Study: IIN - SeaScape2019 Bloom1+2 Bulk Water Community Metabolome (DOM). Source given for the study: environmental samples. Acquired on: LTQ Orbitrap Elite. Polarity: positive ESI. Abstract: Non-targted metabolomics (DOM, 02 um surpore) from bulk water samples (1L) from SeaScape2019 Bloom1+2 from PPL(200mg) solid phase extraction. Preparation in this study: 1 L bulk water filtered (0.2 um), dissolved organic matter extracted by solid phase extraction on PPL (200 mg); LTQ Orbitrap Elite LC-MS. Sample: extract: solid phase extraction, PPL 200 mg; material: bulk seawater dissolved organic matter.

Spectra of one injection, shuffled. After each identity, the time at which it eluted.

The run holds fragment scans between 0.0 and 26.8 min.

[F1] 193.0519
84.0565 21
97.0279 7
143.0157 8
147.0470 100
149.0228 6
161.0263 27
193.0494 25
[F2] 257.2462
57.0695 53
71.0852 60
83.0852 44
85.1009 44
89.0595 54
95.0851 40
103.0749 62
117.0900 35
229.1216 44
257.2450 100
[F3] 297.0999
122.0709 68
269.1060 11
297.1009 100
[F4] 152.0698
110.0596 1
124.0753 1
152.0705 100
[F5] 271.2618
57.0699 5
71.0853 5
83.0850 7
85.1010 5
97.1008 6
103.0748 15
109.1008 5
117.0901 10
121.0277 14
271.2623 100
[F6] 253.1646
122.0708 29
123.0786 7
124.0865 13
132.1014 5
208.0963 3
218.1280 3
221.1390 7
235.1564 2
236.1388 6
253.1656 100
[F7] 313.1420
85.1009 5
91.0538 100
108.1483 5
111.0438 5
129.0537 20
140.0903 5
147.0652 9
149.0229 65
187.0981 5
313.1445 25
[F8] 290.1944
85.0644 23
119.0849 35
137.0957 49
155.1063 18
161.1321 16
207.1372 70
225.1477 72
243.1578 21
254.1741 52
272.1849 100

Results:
F1 (193.0519): Likely formula C7H12O4S ([M+H]+, ion C7H13O4S+). Retention time: 1.0 min.
Peak assignments: 97.0279 C5H5O2+ loss of C2H8O2S | 143.0157 C6H7O2S+ loss of CH6O2 | 147.0470 C6H11O2S+ loss of CH2O2 | 161.0263 C6H9O3S+ loss of CH4O
F2 (257.2462): The ion is C16H33O2+. Retention time: 0.4 min.
Peak assignments: 57.0695 C4H9+ | 71.0852 C5H11+ | 83.0852 C6H11+ | 85.1009 C6H13+ | 95.0851 C7H11+ | 103.0749 C5H11O2+ | 117.0900 C6H13O2+ | 257.2450 C16H33O2+ (precursor)
F3 (297.0999): The ion is C12H17N4O3S+. Class: Diazines. Retention time: 0.7 min.
Peak assignments: 122.0709 C6H8N3+ | 269.1060 C11H17N4O2S+ loss of CO | 297.1009 C12H17N4O3S+ (precursor)
F4 (152.0698): The ion is C8H10NO2+. Retention time: 1.8 min.
Peak assignments: 110.0596 C6H8NO+ loss of C2H2O | 124.0753 C7H10NO+ loss of CO | 152.0705 C8H10NO2+ (precursor)
F5 (271.2618): Likely formula C17H34O2 ([M+H]+, ion C17H35O2+). Retention time: 0.2 min.
Peak assignments: 57.0699 C4H9+ | 71.0853 C5H11+ | 83.0850 C6H11+ | 85.1010 C6H13+ | 97.1008 C7H13+ | 103.0748 C5H11O2+ | 109.1008 C8H13+ | 117.0901 C6H13O2+ | 271.2623 C17H35O2+ (precursor)
F6 (253.1646): The ion is C12H21N4O2+. Retention time: 1.0 min.
Peak assignments: 122.0708 C6H8N3+ | 123.0786 C6H9N3+• | 124.0865 C6H10N3+ | 132.1014 C6H14NO2+ | 218.1280 C12H16N3O+ loss of H2O + NH3 | 236.1388 C12H18N3O2+ loss of NH3 | 253.1656 C12H21N4O2+ (precursor)
F7 (313.1420): The ion is C19H21O4+. Class: Benzene and substituted derivatives. Retention time: 0.4 min.
Peak assignments: 85.1009 C6H13+ | 91.0538 C7H7+ | 111.0438 C6H7O2+ | 129.0537 C6H9O3+ | 147.0652 C6H11O4+ | 149.0229 C8H5O3+ | 313.1445 C19H21O4+ (precursor)
F8 (290.1944): The ion is C14H28NO5+. Retention time: 1.6 min.
Peak assignments: 85.0644 C5H9O+ | 119.0849 C9H11+ | 137.0957 C9H13O+ | 155.1063 C9H15O2+ | 161.1321 C12H17+ | 207.1372 C13H19O2+ loss of CH9NO3 | 225.1477 C13H21O3+ loss of CH7NO2 | 243.1578 C13H23O4+ loss of CH5NO | 254.1741 C14H24NO3+ loss of 2 H2O | 272.1849 C14H26NO4+ loss of H2O
